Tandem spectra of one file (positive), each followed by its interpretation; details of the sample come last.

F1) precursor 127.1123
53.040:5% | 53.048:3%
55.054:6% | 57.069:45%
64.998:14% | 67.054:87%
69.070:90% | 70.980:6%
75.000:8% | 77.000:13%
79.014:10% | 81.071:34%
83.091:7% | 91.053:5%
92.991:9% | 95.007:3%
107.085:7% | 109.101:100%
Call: Likely formula C8H14O ([M+H]+, ion C8H15O+). RT = 568 s.
Chance of each structure for C8H14O [M+H]+: sulcatone, CC(=O)CCC=C(C)C 19% | 5-Octen-2-one, CCC=CCCC(C)=O 7% | 3,3-dimethylcyclohexan-1-one, CC1(C)CCCC(=O)C1 4% | 5-Methyl-5-hepten-2-one, CC=C(C)CCC(C)=O 3% | other 67%
Peak formulas, by exact mass: m/z 109.101 C8H13+ (loss of H2O) | m/z 81.071 C6H9+ (loss of C2H6O) | m/z 69.070 C5H9+ (loss of C3H6O) | m/z 67.054 C5H7+ (loss of C3H8O) | m/z 57.069 C4H9+ (loss of C4H6O) | m/z 55.054 C4H7+ (loss of C4H8O) | m/z 53.040 C4H5+ (loss of C4H10O)

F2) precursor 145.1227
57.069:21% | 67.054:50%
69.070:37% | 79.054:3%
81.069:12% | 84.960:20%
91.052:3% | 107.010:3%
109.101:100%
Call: Likely formula C8H16O2 ([M+H]+, ion C8H17O2+). RT = 568 s.
Peak formulas, by exact mass: m/z 109.101 C8H13+ (loss of 2 H2O) | m/z 81.069 C6H9+ (loss of C2H8O2) | m/z 69.070 C5H9+ (loss of C3H8O2) | m/z 67.054 C5H7+ (loss of C3H10O2) | m/z 57.069 C4H9+ (loss of C4H8O2)

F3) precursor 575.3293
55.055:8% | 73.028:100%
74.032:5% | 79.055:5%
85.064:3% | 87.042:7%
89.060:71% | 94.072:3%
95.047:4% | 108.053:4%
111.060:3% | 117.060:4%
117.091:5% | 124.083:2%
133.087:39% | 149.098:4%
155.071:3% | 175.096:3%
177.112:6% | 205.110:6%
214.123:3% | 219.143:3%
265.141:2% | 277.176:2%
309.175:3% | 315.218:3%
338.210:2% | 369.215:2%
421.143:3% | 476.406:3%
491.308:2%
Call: Composition C25H51O14+; not identified further. Likely class: Carboxylic acids and derivatives. RT = 579 s.
Peak formulas, by exact mass: m/z 177.112 C8H17O4+ | m/z 133.087 C6H13O3+ | m/z 117.091 C6H13O2+ | m/z 89.060 C4H9O2+ | m/z 79.055 C6H7+ | m/z 73.028 C3H5O2+ | m/z 55.055 C4H7+

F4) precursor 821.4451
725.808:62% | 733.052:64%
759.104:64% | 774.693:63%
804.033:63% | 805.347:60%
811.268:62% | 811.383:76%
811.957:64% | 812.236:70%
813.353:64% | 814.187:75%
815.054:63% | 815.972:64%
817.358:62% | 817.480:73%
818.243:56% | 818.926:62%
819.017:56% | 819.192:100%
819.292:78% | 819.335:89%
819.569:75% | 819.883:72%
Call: No confident match or formula. RT = 624 s

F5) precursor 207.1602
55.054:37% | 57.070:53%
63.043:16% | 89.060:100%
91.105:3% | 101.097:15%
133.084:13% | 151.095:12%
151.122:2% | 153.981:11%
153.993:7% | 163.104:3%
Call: Best structure, with high confidence: Triethylene glycol monobutyl ether, CCCCOCCOCCOCCO (C10H22O4, [M+H]+). Likely class: Organooxygen compounds. RT = 628 s.
Chance of each structure for C10H22O4 [M+H]+: Triethylene glycol monobutyl ether, CCCCOCCOCCOCCO 90% | other 10%
Peak formulas, by exact mass: m/z 101.097 C6H13O+ (*CCOCCCC) | m/z 89.060 C4H9O2+ (*CCOCCO) | m/z 57.070 C4H9+ (*CCCC) | m/z 55.054 C4H7+ (loss of C6H16O4)

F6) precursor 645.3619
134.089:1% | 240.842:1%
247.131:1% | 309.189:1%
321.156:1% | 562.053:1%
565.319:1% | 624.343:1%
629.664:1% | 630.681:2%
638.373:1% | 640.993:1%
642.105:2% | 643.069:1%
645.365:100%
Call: No confident match or formula. RT = 763 s

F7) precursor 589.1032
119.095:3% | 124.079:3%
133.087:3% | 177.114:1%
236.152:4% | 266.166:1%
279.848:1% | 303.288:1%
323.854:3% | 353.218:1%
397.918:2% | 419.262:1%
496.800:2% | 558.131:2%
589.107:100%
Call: Unassigned. RT = 795 s

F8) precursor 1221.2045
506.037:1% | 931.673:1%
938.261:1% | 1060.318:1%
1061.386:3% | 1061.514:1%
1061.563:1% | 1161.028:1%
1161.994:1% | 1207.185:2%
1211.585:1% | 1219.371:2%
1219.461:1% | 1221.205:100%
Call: Unassigned. RT = 796 s

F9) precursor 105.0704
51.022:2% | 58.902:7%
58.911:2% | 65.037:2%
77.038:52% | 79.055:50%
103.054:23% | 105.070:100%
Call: Composition C8H9+; not identified further. RT = 802 s.
Peak formulas, by exact mass: m/z 105.070 C8H9+ (precursor) | m/z 79.055 C6H7+ (loss of C2H2) | m/z 77.038 C6H5+ (loss of C2H4)

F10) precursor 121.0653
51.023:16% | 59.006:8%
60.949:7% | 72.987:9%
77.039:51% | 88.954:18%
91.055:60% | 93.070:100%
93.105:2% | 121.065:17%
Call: Composition C8H9O+; not identified further. RT = 803 s.
Peak formulas, by exact mass: m/z 121.065 C8H9O+ (precursor) | m/z 93.070 C7H9+ (loss of CO) | m/z 91.055 C7H7+ (loss of CH2O) | m/z 77.039 C6H5+ (loss of C2H4O) | m/z 51.023 C4H3+ (loss of C4H6O)

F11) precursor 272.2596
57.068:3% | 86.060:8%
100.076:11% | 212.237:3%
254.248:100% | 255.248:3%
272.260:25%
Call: Likely formula C16H33NO2 ([M+H]+, ion C16H34NO2+). RT = 829 s.
Chance of each structure for C16H33NO2 [M+H]+: CCCCCCCCCCCCN1CCOC(O)C1 (in silico) 11% | other 89%
Peak formulas, by exact mass: m/z 272.260 C16H34NO2+ (precursor) | m/z 254.248 C16H32NO+ (loss of H2O) | m/z 100.076 C5H10NO+ (loss of C11H24O) | m/z 86.060 C4H8NO+ (loss of C12H26O)

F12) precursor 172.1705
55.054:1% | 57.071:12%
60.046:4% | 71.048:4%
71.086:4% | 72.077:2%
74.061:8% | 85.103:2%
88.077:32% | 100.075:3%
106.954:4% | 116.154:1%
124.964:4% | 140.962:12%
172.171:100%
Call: Likely formula C10H21NO ([M+H]+, ion C10H22NO+). RT = 865 s.
Chance of each structure for C10H21NO [M+H]+: Decanamide, CCCCCCCCCC(N)=O 19% | other 81%
Peak formulas, by exact mass: m/z 172.171 C10H22NO+ (precursor) | m/z 100.075 C5H10NO+ (loss of C5H12) | m/z 88.077 C4H10NO+ (loss of C6H12) | m/z 74.061 C3H8NO+ (loss of C7H14) | m/z 71.086 C5H11+ (loss of C5H11NO) | m/z 60.046 C2H6NO+ (loss of C8H16) | m/z 57.071 C4H9+ (loss of C6H13NO)

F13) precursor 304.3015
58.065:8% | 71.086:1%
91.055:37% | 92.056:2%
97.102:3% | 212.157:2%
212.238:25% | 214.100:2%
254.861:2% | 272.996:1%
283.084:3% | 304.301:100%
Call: Benzododecinium, CCCCCCCCCCCC[N+](C)(C)Cc1ccccc1 or a close isomer (C21H38N, [M]+). RT = 867 s.
Chance of each structure for C21H38N [M]+: Benzododecinium, CCCCCCCCCCCC[N+](C)(C)Cc1ccccc1 94% | other 6%
Peak formulas, by exact mass: m/z 304.301 C21H38N+ (precursor) | m/z 212.238 C14H30N+ (loss of C7H8) | m/z 97.102 C7H13+ | m/z 91.055 C7H7+ | m/z 58.065 C3H8N+

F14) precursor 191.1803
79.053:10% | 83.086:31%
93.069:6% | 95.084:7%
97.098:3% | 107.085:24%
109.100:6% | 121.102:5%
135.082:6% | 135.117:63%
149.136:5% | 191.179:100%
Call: Composition C14H23+; not identified further. RT = 883 s.
Peak formulas, by exact mass: m/z 191.179 C14H23+ (precursor) | m/z 135.117 C10H15+ (loss of C4H8) | m/z 121.102 C9H13+ (loss of C5H10) | m/z 109.100 C8H13+ (loss of C6H10) | m/z 107.085 C8H11+ (loss of C6H12) | m/z 93.069 C7H9+ (loss of C7H14) | m/z 83.086 C6H11+ (loss of C8H12) | m/z 79.053 C6H7+ (loss of C8H16)

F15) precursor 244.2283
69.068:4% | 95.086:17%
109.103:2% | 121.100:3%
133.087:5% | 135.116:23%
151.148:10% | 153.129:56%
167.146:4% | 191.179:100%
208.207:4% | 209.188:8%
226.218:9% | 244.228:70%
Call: Composition C14H30NO2+; not identified further. This ion alone may not settle the call. RT = 884 s.
Peak formulas, by exact mass: m/z 244.228 C14H30NO2+ (precursor) | m/z 226.218 C14H28NO+ (loss of H2O) | m/z 191.179 C14H23+ (loss of 2 H2O + NH3) | m/z 151.148 C11H19+ (loss of C3H11NO2) | m/z 95.086 C7H11+ (loss of C7H19NO2)

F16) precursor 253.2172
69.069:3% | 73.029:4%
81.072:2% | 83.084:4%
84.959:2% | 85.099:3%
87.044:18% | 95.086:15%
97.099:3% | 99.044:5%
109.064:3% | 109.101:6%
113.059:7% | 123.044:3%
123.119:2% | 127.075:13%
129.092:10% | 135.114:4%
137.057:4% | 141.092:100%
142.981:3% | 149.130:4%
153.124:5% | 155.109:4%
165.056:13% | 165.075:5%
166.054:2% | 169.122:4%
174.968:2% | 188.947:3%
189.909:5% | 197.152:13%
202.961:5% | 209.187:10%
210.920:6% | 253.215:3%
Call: Composition C16H29O2+; not identified further. RT = 900 s.
Peak formulas, by exact mass: m/z 253.215 C16H29O2+ (precursor) | m/z 169.122 C10H17O2+ (loss of C6H12) | m/z 141.092 C8H13O2+ (loss of C8H16) | m/z 129.092 C7H13O2+ (loss of C9H16) | m/z 127.075 C7H11O2+ (loss of C9H18) | m/z 113.059 C6H9O2+ (loss of C10H20) | m/z 109.101 C8H13+ (loss of C8H16O2) | m/z 99.044 C5H7O2+ (loss of C11H22) | m/z 95.086 C7H11+ (loss of C9H18O2) | m/z 87.044 C4H7O2+ (loss of C12H22) | m/z 73.029 C3H5O2+ (loss of C13H24)

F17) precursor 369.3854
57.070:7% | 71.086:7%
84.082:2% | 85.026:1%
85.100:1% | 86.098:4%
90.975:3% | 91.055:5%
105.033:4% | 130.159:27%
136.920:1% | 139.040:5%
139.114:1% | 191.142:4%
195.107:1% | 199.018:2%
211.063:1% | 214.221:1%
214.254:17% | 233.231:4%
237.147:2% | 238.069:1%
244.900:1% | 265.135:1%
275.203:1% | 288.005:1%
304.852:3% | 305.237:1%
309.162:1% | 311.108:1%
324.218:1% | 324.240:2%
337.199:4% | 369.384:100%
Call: Composition C23H49N2O+; not identified further. RT = 905 s.
Peak formulas, by exact mass: m/z 369.384 C23H49N2O+ (precursor) | m/z 214.254 C14H32N+ (loss of C9H17NO) | m/z 130.159 C8H20N+ | m/z 91.055 C7H7+ | m/z 84.082 C5H10N+ | m/z 71.086 C5H11+ | m/z 57.070 C4H9+

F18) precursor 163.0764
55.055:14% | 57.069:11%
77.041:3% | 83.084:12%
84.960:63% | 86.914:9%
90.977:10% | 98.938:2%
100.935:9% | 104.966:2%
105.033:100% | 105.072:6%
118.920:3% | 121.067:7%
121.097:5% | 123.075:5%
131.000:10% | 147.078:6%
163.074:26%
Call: Composition C10H11O2+; not identified further. RT = 913 s.
Chance of each structure for C10H12O3 [M+H-H2O]+: 2-hydroxypropyl benzoate, CC(O)COC(=O)c1ccccc1 6% | 3-hydroxypropyl benzoate, O=C(OCCCO)c1ccccc1 4% | other 90%
Peak formulas, by exact mass: m/z 105.033 C7H5O+ (loss of C3H6O) | m/z 55.055 C4H7+ (loss of C6H4O2)

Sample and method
Organism: Mus musculus
Acquired on: 6545 Q-TOF LC/MS
Preparation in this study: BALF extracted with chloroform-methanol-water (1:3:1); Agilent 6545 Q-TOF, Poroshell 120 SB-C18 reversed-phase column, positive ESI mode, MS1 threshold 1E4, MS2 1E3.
Extract: chloroform-methanol-water (1:3:1)
Material: bronchoalveolar lavage fluid
Latitude and longitude as deposited: 40.00 N, 83.02 W
Treatment: ARDS, engineered EVs (IL10)
Health: ARDS
Data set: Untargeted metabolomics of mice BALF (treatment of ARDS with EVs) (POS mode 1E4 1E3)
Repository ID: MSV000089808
